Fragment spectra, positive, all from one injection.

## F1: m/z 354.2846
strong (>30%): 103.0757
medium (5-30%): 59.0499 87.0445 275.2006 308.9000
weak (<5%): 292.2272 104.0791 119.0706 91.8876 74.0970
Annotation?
C17H40NO6+; most likely C17H36O6 as [M+NH4]+. No structure assigned. Likely class: Organooxygen compounds. Retention time: 4.9 min.
Candidates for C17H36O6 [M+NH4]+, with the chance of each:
  CCCCOCCOCCOCOCCOCCOCCCC 42%
  something else 58%
Annotated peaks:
  103.0757: C5H11O2+
  87.0445: C4H7O2+
  59.0499: C3H7O+

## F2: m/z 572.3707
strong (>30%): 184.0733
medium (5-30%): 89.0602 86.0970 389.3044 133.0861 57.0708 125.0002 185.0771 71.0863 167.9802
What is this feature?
Composition C30H55NO7P+; not identified further. Likely class: Glycerophospholipids. Retention time: 5.4 min.
Annotated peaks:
  184.0733: C5H15NO4P+
  125.0002: C2H6O4P+
  86.0970: C5H12N+
  71.0863: C5H11+
  57.0708: C4H9+

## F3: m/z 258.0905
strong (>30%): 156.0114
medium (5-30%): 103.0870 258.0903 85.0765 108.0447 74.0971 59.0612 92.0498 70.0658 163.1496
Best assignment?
C10H16N3O3S+; most likely C10H15N3O3S as [M+H]+. No structure assigned. Likely class: Benzene and substituted derivatives. Retention time: 0.7 min.
Annotated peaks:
  258.0903: C10H16N3O3S+ (precursor)
  156.0114: C6H6NO2S+
  108.0447: C6H6NO+
  103.0870: C4H11N2O+
  92.0498: C6H6N+
  85.0765: C4H9N2+
  74.0971: C4H12N+
  70.0658: C4H8N+
  59.0612: C2H7N2+

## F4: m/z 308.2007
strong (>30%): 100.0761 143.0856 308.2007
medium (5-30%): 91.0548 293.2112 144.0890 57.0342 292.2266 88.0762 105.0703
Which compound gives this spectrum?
Composition C21H26NO+; not identified further. Retention time: 4.7 min.
Candidates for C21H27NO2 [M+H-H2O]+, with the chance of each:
  CCC(=O)N(C)CC(C)C(O)(Cc1ccccc1)c1ccccc1 4%
  3-methyl-4-morpholin-4-yl-1,2-diphenylbutan-2-ol, CC(CN1CCOCC1)C(O)(Cc1ccccc1)c1ccccc1 3%
  Norpropoxyphene, CCC(=O)OC(Cc1ccccc1)(c1ccccc1)C(C)CNC 3%
  something else 90%
Annotated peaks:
  308.2007: C21H26NO+ (precursor)
  143.0856: C11H11+
  105.0703: C8H9+
  100.0761: C5H10NO+
  91.0548: C7H7+
  88.0762: C4H10NO+
  57.0342: C3H5O+

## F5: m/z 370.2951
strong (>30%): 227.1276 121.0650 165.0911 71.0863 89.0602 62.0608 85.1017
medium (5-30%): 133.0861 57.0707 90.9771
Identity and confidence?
Composition C21H40NO4+; not identified further. Likely class: Phenol ethers. Retention time: 5.9 min.
Annotated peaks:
  227.1276: C12H19O4+
  165.0911: C10H13O2+
  121.0650: C8H9O+
  85.1017: C6H13+
  71.0863: C5H11+
  57.0707: C4H9+

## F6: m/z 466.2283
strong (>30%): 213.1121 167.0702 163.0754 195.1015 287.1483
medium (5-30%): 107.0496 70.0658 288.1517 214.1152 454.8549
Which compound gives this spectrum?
C20H36NO11+; most likely C20H32O11 as [M+NH4]+. No structure assigned. Retention time: 2.4 min.
Candidates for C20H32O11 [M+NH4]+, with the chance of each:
  COc1cc(CCCO)cc(OC)c1OC(CO)COC1OC(CO)C(O)C(O)C1O (in silico) 14%
  COc1cc(OC(CO)COC2OC(CO)C(O)C(O)C2O)c(OC)cc1CCCO 6%
  something else 80%
Annotated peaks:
  213.1121: C11H17O4+
  195.1015: C11H15O3+
  167.0702: C9H11O3+
  163.0754: C10H11O2+
  107.0496: C7H7O+

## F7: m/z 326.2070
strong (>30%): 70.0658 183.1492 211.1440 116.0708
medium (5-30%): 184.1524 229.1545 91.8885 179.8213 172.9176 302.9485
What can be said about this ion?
C16H28N3O4+; most likely C16H27N3O4 as [M+H]+. No structure assigned. Likely class: Carboxylic acids and derivatives. Retention time: 2.1 min.
Candidates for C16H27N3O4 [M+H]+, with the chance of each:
  Pro-Leu-Pro, CC(C)CC(NC(=O)C1CCCN1)C(=O)N1CCCC1C(=O)O 21%
  Pro-Ile-Pro, CCC(C)C(NC(=O)C1CCCN1)C(=O)N1CCCC1C(=O)O 18%
  something else 61%
Annotated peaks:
  229.1545: C11H21N2O3+ (loss of C5H7NO)
  211.1440: C11H19N2O2+
  183.1492: C10H19N2O+
  116.0708: C5H10NO2+
  70.0658: C4H8N+

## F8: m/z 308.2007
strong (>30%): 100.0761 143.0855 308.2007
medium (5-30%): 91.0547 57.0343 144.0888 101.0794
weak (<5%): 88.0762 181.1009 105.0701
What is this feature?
Composition C21H26NO+; not identified further. Retention time: 3.8 min.
Candidates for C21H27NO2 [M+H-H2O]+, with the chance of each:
  CCC(=O)N(C)CC(C)C(O)(Cc1ccccc1)c1ccccc1 4%
  3-methyl-4-morpholin-4-yl-1,2-diphenylbutan-2-ol, CC(CN1CCOCC1)C(O)(Cc1ccccc1)c1ccccc1 3%
  Norpropoxyphene, CCC(=O)OC(Cc1ccccc1)(c1ccccc1)C(C)CNC 3%
  something else 90%
Annotated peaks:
  308.2007: C21H26NO+ (precursor)
  181.1009: C14H13+
  143.0855: C11H11+
  100.0761: C5H10NO+
  91.0547: C7H7+
  88.0762: C4H10NO+
  57.0343: C3H5O+

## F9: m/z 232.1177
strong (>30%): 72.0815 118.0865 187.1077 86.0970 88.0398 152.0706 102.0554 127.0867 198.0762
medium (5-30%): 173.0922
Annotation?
C10H18NO5+; most likely C10H17NO5 as [M+H]+. No structure assigned. Likely class: Carboxylic acids and derivatives. Retention time: 0.3 min.
Annotated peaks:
  198.0762: C9H12NO4+ (loss of CH6O)
  152.0706: C8H10NO2+ (loss of C2H8O3)
  118.0865: C5H12NO2+
  102.0554: C4H8NO2+
  88.0398: C3H6NO2+
  86.0970: C5H12N+
  72.0815: C4H10N+

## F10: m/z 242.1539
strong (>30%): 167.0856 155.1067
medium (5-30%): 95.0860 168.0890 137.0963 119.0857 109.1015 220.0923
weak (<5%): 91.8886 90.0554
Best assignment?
Composition C16H20NO+; not identified further. Likely class: Benzene and substituted derivatives. Retention time: 3.4 min.
Annotated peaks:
  167.0856: C13H11+ (loss of C3H9NO)
  137.0963: C9H13O+
  119.0857: C9H11+
  109.1015: C8H13+
  95.0860: C7H11+

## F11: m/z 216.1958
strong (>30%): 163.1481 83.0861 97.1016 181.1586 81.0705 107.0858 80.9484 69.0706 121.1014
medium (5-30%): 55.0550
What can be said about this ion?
Composition C12H26NO2+; not identified further. Likely class: Fatty Acyls. Retention time: 3.6 min.
Annotated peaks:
  181.1586: C12H21O+ (loss of H2O + NH3)
  163.1481: C12H19+ (loss of 2 H2O + NH3)
  121.1014: C9H13+ (loss of C3H13NO2)
  107.0858: C8H11+
  97.1016: C7H13+
  83.0861: C6H11+
  81.0705: C6H9+
  69.0706: C5H9+
  55.0550: C4H7+

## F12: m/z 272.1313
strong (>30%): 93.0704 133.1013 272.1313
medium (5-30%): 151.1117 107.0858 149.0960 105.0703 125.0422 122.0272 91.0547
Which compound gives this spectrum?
Tentative composition C13H22NO3S+. Retention time: 2.8 min.
Annotated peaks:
  272.1313: C13H22NO3S+ (precursor)
  151.1117: C10H15O+
  149.0960: C10H13O+
  133.1013: C10H13+
  125.0422: C7H9S+
  122.0272: C3H8NO2S+
  107.0858: C8H11+
  105.0703: C8H9+
  93.0704: C7H9+
  91.0547: C7H7+

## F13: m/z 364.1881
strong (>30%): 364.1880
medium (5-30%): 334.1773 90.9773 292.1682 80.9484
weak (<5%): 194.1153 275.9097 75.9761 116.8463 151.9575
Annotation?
Not annotated. Retention time: 4.3 min.

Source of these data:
Sample origin: Homo sapiens
Acquired on: Q Exactive
Study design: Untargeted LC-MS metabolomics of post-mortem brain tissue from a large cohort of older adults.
Material: brain tissue
Dataset: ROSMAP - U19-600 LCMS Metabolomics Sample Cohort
